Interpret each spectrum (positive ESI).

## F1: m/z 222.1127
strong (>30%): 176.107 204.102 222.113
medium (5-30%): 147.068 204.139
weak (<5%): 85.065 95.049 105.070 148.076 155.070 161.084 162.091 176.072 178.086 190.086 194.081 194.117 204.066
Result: Ion C12H16NO3+, likely [M+H]+ of C12H15NO3; structure open. (p = 0.90). Eluted at 147 s.
Fragment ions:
- 85.065: C5H9O+
- 105.070: C8H9+
- 148.076: C9H10NO+
- 155.070: C8H11O3+
- 162.091: C10H12NO+
- 176.107: C11H14NO+
- 178.086: C10H12NO2+
- 190.086: C11H12NO2+
- 204.102: C12H14NO2+
- 222.113: C12H16NO3+ (precursor)

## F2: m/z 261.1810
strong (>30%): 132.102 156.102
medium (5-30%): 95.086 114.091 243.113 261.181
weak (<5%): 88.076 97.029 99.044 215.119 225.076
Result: Ion formula C12H25N2O4+; adduct and structure open. (p = 0.99). Eluted at 134 s.
Fragment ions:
- 95.086: C7H11+
- 114.091: C6H12NO+
- 132.102: C6H14NO2+
- 156.102: C8H14NO2+
- 261.181: C12H25N2O4+ (precursor)

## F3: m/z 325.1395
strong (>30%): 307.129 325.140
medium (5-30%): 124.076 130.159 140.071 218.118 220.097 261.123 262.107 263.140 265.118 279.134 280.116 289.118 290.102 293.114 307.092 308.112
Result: Ion formula C15H21N2O6+; adduct and structure open. (p = 0.99). Eluted at 142 s.
Fragment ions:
- 124.076: C7H10NO+
- 140.071: C7H10NO2+
- 218.118: C13H16NO2+
- 220.097: C12H14NO3+
- 261.123: C14H17N2O3+
- 262.107: C14H16NO4+
- 263.140: C14H19N2O3+
- 265.118: C13H17N2O4+
- 279.134: C14H19N2O4+
- 289.118: C15H17N2O4+
- 290.102: C15H16NO5+
- 293.114: C14H17N2O5+
- 307.129: C15H19N2O5+
- 325.140: C15H21N2O6+ (precursor)

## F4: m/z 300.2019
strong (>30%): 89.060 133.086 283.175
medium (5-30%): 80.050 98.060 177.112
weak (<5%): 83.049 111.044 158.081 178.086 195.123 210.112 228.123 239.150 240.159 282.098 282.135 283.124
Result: Best structure, with high confidence: Hexaethylene glycol, OCCOCCOCCOCCOCCOCCO (C12H26O7, [M+NH4]+). (p = 0.93). Eluted at 140 s.
Fragment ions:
- 89.060: C4H9O2+ (piece *CCOCCO)
- 133.086: C6H13O3+ (piece *CCOCCOCCO)
- 158.081: C7H12NO3+
- 283.175: C12H27O7+
Chance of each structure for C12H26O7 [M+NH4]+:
- Hexaethylene glycol, OCCOCCOCCOCCOCCOCCO: 93%
- something else: 7%

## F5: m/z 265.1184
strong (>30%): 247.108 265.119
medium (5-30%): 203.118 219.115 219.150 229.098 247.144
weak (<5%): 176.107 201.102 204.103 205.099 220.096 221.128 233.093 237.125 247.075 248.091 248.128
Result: Ion formula C13H17N2O4+; adduct and structure open. (p = 1.00). Eluted at 145 s.
Fragment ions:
- 176.107: C11H14NO+
- 201.102: C12H13N2O+
- 203.118: C12H15N2O+
- 204.103: C12H14NO2+
- 221.128: C12H17N2O2+
- 229.098: C13H13N2O2+
- 233.093: C12H13N2O3+
- 247.108: C13H15N2O3+
- 265.119: C13H17N2O4+ (precursor)

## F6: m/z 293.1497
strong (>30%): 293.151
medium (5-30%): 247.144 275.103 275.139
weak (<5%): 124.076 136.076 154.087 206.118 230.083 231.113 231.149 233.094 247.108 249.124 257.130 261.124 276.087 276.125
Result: Ion formula C15H21N2O4+; adduct and structure open. (p = 0.99). Eluted at 140 s.
Fragment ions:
- 124.076: C7H10NO+
- 136.076: C8H10NO+
- 154.087: C8H12NO2+
- 206.118: C12H16NO2+
- 231.113: C13H15N2O2+
- 231.149: C14H19N2O+
- 247.108: C13H15N2O3+
- 247.144: C14H19N2O2+
- 249.124: C13H17N2O3+
- 261.124: C14H17N2O3+
- 275.139: C15H19N2O3+
- 293.151: C15H21N2O4+ (precursor)

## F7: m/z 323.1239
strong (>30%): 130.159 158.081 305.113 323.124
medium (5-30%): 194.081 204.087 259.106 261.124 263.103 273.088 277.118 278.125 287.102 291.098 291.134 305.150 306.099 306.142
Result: Ion formula C15H19N2O6+; adduct and structure open. (p = 0.99). Eluted at 143 s.
Fragment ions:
- 158.081: C7H12NO3+
- 194.081: C10H12NO3+
- 204.087: C8H14NO5+
- 259.106: C11H17NO6+•
- 261.124: C14H17N2O3+
- 263.103: C13H15N2O4+
- 273.088: C14H13N2O4+
- 277.118: C14H17N2O4+
- 287.102: C15H15N2O4+
- 291.098: C14H15N2O5+
- 305.113: C15H17N2O5+
- 323.124: C15H19N2O6+ (precursor)

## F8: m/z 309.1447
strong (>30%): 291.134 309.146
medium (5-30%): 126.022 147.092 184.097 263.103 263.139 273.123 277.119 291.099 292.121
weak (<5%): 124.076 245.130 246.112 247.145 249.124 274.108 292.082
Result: Ion formula C15H21N2O5+; adduct and structure open. (p = 1.00). Eluted at 139 s.
Fragment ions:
- 124.076: C7H10NO+
- 147.092: C9H11N2+
- 184.097: C9H14NO3+
- 245.130: C14H17N2O2+
- 246.112: C14H16NO3+
- 247.145: C14H19N2O2+
- 249.124: C13H17N2O3+
- 263.103: C13H15N2O4+
- 263.139: C14H19N2O3+
- 273.123: C15H17N2O3+
- 274.108: C15H16NO4+
- 277.119: C14H17N2O4+
- 291.134: C15H19N2O4+
- 309.146: C15H21N2O5+ (precursor)

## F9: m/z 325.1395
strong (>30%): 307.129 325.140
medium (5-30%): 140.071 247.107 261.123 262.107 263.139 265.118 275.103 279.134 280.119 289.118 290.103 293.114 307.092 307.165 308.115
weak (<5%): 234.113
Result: Ion formula C15H21N2O6+; adduct and structure open. (p = 0.99). Eluted at 136 s.
Fragment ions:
- 140.071: C7H10NO2+
- 234.113: C13H16NO3+
- 247.107: C13H15N2O3+
- 261.123: C14H17N2O3+
- 262.107: C14H16NO4+
- 263.139: C14H19N2O3+
- 265.118: C13H17N2O4+
- 275.103: C14H15N2O4+
- 279.134: C14H19N2O4+
- 280.119: C14H18NO5+
- 290.103: C15H16NO5+
- 293.114: C14H17N2O5+
- 307.129: C15H19N2O5+
- 325.140: C15H21N2O6+ (precursor)

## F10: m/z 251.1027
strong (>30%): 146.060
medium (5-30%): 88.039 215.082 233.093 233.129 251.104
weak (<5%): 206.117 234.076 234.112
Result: Ion C12H15N2O4+, likely [M+H]+ of C12H14N2O4; structure open. (p = 0.79). Eluted at 137 s.
Fragment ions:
- 88.039: C3H6NO2+
- 146.060: C9H8NO+
- 215.082: C12H11N2O2+
- 233.093: C12H13N2O3+
- 251.104: C12H15N2O4+ (precursor)
Chance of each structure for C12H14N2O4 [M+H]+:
- COC(=O)C(N)CC1(O)C(=O)Nc2ccccc21 (in silico): 10%
- something else: 90%

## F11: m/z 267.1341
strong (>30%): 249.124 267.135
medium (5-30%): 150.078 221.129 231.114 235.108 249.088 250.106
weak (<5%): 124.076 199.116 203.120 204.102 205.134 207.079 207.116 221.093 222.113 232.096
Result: Ion formula C13H19N2O4+; adduct and structure open. (p = 0.95). Eluted at 133 s.
Fragment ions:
- 124.076: C7H10NO+
- 204.102: C12H14NO2+
- 205.134: C12H17N2O+
- 221.093: C11H13N2O3+
- 221.129: C12H17N2O2+
- 222.113: C12H16NO3+
- 231.114: C13H15N2O2+
- 232.096: C13H14NO3+
- 235.108: C12H15N2O3+
- 249.124: C13H17N2O3+
- 267.135: C13H19N2O4+ (precursor)

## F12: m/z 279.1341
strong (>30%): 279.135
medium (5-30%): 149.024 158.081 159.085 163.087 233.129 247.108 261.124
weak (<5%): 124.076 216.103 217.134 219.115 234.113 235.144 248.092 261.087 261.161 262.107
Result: Ion formula C14H19N2O4+; adduct and structure open. (p = 0.95). Eluted at 143 s.
Fragment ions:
- 124.076: C7H10NO+
- 149.024: C8H5O3+
- 158.081: C7H12NO3+
- 163.087: C9H11N2O+
- 216.103: C13H14NO2+
- 217.134: C13H17N2O+
- 233.129: C13H17N2O2+
- 234.113: C13H16NO3+
- 235.144: C13H19N2O2+
- 247.108: C13H15N2O3+
- 248.092: C13H14NO4+
- 261.124: C14H17N2O3+
- 262.107: C14H16NO4+
- 279.135: C14H19N2O4+ (precursor)

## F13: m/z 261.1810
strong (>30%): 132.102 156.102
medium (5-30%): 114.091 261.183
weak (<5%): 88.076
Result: Ion formula C12H25N2O4+; adduct and structure open. (p = 0.99). Eluted at 146 s.
Fragment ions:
- 114.091: C6H12NO+
- 132.102: C6H14NO2+
- 156.102: C8H14NO2+
- 261.183: C12H25N2O4+ (precursor)

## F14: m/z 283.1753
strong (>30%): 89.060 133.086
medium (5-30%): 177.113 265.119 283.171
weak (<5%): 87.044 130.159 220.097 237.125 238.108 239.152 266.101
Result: Neutral formula C12H26O7 ([M+H]+); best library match Hexaethylene glycol, SMILES OCCOCCOCCOCCOCCOCCO. Eluted at 151 s.
Fragment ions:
- 87.044: C4H7O2+
- 89.060: C4H9O2+ (piece *CCOCCO)
- 133.086: C6H13O3+ (piece *CCOCCOCCO)
- 177.113: C8H17O4+ (piece *CCOCCOCCOCCO)

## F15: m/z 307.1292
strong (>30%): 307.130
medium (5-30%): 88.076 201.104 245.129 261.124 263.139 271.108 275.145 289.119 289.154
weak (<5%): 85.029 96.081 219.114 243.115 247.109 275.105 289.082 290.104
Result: Ion formula C15H19N2O5+; adduct and structure open. (p = 1.00). Eluted at 132 s.
Fragment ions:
- 85.029: C4H5O2+
- 88.076: C4H10NO+
- 96.081: C6H10N+
- 219.114: C12H15N2O2+
- 245.129: C14H17N2O2+
- 261.124: C14H17N2O3+
- 263.139: C14H19N2O3+
- 271.108: C15H15N2O3+
- 289.119: C15H17N2O4+
- 307.130: C15H19N2O5+ (precursor)

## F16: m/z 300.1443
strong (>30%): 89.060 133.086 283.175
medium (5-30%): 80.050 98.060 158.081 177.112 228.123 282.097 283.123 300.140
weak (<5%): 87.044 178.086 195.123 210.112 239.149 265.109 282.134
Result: Ion formula C14H22NO6+; adduct and structure open. (p = 0.98). Eluted at 138 s.
Fragment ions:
- 80.050: C5H6N+
- 89.060: C4H9O2+
- 98.060: C5H8NO+
- 133.086: C6H13O3+
- 158.081: C7H12NO3+
- 177.112: C8H17O4+
- 195.123: C8H19O5+
- 210.112: C11H16NO3+
- 228.123: C11H18NO4+
- 282.134: C14H20NO5+

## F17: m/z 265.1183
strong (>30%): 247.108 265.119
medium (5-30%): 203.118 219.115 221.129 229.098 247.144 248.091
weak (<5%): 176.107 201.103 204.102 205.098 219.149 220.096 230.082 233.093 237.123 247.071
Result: Ion formula C13H17N2O4+; adduct and structure open. (p = 0.99). Eluted at 137 s.
Fragment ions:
- 176.107: C11H14NO+
- 203.118: C12H15N2O+
- 204.102: C12H14NO2+
- 220.096: C12H14NO3+
- 221.129: C12H17N2O2+
- 229.098: C13H13N2O2+
- 230.082: C13H12NO3+
- 233.093: C12H13N2O3+
- 237.123: C12H17N2O3+
- 247.108: C13H15N2O3+
- 248.091: C13H14NO4+
- 265.119: C13H17N2O4+ (precursor)

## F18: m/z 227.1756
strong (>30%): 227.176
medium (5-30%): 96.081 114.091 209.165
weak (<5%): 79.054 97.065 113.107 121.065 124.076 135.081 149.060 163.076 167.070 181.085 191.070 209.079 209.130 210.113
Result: Ion formula C12H23N2O2+; adduct and structure open. (p = 1.00). Eluted at 143 s.
Fragment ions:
- 79.054: C6H7+
- 96.081: C6H10N+
- 97.065: C6H9O+
- 113.107: C6H13N2+
- 114.091: C6H12NO+
- 121.065: C8H9O+
- 124.076: C7H10NO+
- 135.081: C9H11O+
- 209.165: C12H21N2O+
- 227.176: C12H23N2O2+ (precursor)

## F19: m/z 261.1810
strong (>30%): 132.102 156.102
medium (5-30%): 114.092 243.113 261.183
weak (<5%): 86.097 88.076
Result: Ion formula C12H25N2O4+; adduct and structure open. (p = 0.99). Eluted at 141 s.
Fragment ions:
- 114.092: C6H12NO+
- 132.102: C6H14NO2+
- 156.102: C8H14NO2+
- 261.183: C12H25N2O4+ (precursor)

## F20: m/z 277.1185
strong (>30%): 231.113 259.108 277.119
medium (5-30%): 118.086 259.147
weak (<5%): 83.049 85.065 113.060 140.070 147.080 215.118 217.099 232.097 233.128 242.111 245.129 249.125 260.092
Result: Ion formula C14H17N2O4+; adduct and structure open. (p = 1.00). Eluted at 129 s.
Fragment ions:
- 83.049: C5H7O+
- 85.065: C5H9O+
- 113.060: C6H9O2+
- 118.086: C5H12NO2+
- 140.070: C7H10NO2+
- 147.080: C10H11O+
- 215.118: C13H15N2O+
- 231.113: C13H15N2O2+
- 232.097: C13H14NO3+
- 249.125: C13H17N2O3+
- 259.108: C14H15N2O3+
- 260.092: C14H14NO4+
- 277.119: C14H17N2O4+ (precursor)

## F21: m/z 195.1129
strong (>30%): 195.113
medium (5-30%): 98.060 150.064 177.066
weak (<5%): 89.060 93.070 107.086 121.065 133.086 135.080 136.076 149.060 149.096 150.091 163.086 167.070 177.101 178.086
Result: Ion formula C10H15N2O2+; adduct and structure open. (p = 0.91). Eluted at 135 s.
Fragment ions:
- 93.070: C7H9+
- 98.060: C5H8NO+
- 107.086: C8H11+
- 121.065: C8H9O+
- 135.080: C9H11O+
- 136.076: C8H10NO+
- 149.060: C9H9O2+
- 150.091: C9H12NO+
- 178.086: C10H12NO2+
- 195.113: C10H15N2O2+ (precursor)

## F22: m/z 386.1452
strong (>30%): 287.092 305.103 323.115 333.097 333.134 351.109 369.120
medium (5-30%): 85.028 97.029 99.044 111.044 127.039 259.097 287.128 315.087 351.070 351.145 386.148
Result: Ion C17H24NO9+, likely [M+NH4]+ of C17H20O9; structure open. (p = 0.97). Eluted at 140 s.
Fragment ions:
- 85.028: C4H5O2+
- 97.029: C5H5O2+
- 99.044: C5H7O2+
- 111.044: C6H7O2+
- 127.039: C6H7O3+
- 259.097: C15H15O4+
- 287.092: C16H15O5+
- 305.103: C16H17O6+
- 315.087: C17H15O6+
- 333.097: C17H17O7+
- 351.109: C17H19O8+
- 386.148: C17H24NO9+ (precursor)

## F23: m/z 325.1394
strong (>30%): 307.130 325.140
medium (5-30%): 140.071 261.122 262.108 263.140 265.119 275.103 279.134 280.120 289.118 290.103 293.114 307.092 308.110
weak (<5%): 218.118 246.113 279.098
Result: Ion formula C15H21N2O6+; adduct and structure open. (p = 0.99). Eluted at 130 s.
Fragment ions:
- 140.071: C7H10NO2+
- 218.118: C13H16NO2+
- 246.113: C14H16NO3+
- 262.108: C14H16NO4+
- 263.140: C14H19N2O3+
- 265.119: C13H17N2O4+
- 275.103: C14H15N2O4+
- 279.098: C13H15N2O5+
- 279.134: C14H19N2O4+
- 289.118: C15H17N2O4+
- 290.103: C15H16NO5+
- 293.114: C14H17N2O5+
- 307.130: C15H19N2O5+
- 325.140: C15H21N2O6+ (precursor)

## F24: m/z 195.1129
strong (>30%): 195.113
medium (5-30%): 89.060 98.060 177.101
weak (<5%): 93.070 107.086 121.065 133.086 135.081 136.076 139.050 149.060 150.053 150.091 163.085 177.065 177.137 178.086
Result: Ion formula C10H15N2O2+; adduct and structure open. (p = 0.97). Eluted at 140 s.
Fragment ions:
- 93.070: C7H9+
- 98.060: C5H8NO+
- 107.086: C8H11+
- 121.065: C8H9O+
- 135.081: C9H11O+
- 136.076: C8H10NO+
- 139.050: C6H7N2O2+
- 149.060: C9H9O2+
- 150.091: C9H12NO+
- 178.086: C10H12NO2+
- 195.113: C10H15N2O2+ (precursor)

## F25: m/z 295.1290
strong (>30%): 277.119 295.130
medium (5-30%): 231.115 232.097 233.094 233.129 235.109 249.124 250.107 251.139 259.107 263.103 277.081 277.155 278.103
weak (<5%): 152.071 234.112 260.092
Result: Ion formula C14H19N2O5+; adduct and structure open. (p = 1.00). Eluted at 139 s.
Fragment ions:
- 152.071: C8H10NO2+
- 232.097: C13H14NO3+
- 233.129: C13H17N2O2+
- 234.112: C13H16NO3+
- 249.124: C13H17N2O3+
- 251.139: C13H19N2O3+
- 259.107: C14H15N2O3+
- 260.092: C14H14NO4+
- 263.103: C13H15N2O4+
- 277.119: C14H17N2O4+
- 278.103: C14H16NO5+
- 295.130: C14H19N2O5+ (precursor)

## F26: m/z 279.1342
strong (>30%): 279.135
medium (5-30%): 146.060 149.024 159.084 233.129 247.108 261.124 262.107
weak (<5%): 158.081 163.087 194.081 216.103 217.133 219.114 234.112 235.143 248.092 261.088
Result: Ion formula C14H19N2O4+; adduct and structure open. (p = 0.95). Eluted at 137 s.
Fragment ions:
- 146.060: C9H8NO+
- 149.024: C8H5O3+
- 158.081: C7H12NO3+
- 163.087: C9H11N2O+
- 194.081: C10H12NO3+
- 216.103: C13H14NO2+
- 217.133: C13H17N2O+
- 219.114: C12H15N2O2+
- 233.129: C13H17N2O2+
- 234.112: C13H16NO3+
- 247.108: C13H15N2O3+
- 248.092: C13H14NO4+
- 261.124: C14H17N2O3+
- 262.107: C14H16NO4+
- 279.135: C14H19N2O4+ (precursor)

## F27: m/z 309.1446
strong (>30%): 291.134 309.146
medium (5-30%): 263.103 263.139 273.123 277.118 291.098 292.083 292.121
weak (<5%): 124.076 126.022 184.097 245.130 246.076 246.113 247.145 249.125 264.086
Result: Ion formula C15H21N2O5+; adduct and structure open. (p = 0.99). Eluted at 133 s.
Fragment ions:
- 124.076: C7H10NO+
- 184.097: C9H14NO3+
- 246.076: C13H12NO4+
- 246.113: C14H16NO3+
- 247.145: C14H19N2O2+
- 249.125: C13H17N2O3+
- 263.103: C13H15N2O4+
- 263.139: C14H19N2O3+
- 264.086: C13H14NO5+
- 273.123: C15H17N2O3+
- 277.118: C14H17N2O4+
- 291.134: C15H19N2O4+
- 309.146: C15H21N2O5+ (precursor)

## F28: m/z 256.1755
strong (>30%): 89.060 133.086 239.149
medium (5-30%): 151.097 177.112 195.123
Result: Best structure, with high confidence: pentaethylene glycol, OCCOCCOCCOCCOCCO (C10H22O6, [M+NH4]+). Likely class: Organooxygen compounds. (p = 0.91). Eluted at 131 s.
Fragment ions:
- 89.060: C4H9O2+ (piece *CCOCCO)
- 133.086: C6H13O3+ (piece *CCOCCOCCO)
- 151.097: C6H15O4+ (piece *OCCOCCOCCO)
- 177.112: C8H17O4+ (piece *CCOCCOCCOCCO)
- 195.123: C8H19O5+ (piece *OCCOCCOCCOCCO)
- 239.149: C10H23O6+
Chance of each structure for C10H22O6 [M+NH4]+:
- pentaethylene glycol, OCCOCCOCCOCCOCCO: 91%
- something else: 9%

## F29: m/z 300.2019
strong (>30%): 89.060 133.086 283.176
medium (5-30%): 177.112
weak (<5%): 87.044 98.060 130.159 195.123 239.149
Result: Best structure, with high confidence: Hexaethylene glycol, OCCOCCOCCOCCOCCOCCO (C12H26O7, [M+NH4]+). Likely class: Organooxygen compounds. (p = 0.95). Eluted at 146 s.
Fragment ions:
- 89.060: C4H9O2+ (piece *CCOCCO)
- 133.086: C6H13O3+ (piece *CCOCCOCCO)
- 283.176: C12H27O7+
Chance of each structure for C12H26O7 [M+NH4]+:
- Hexaethylene glycol, OCCOCCOCCOCCOCCOCCO: 95%
- something else: 5%

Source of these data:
Source given for the study: Ocean Environmental Samples
Mass spectrometer: Q Exactive
Sample: method: Q Exactive LC-MS
Study: 220420 PlumesBlooms EnvMetabOrbi
Keywords: Ocean
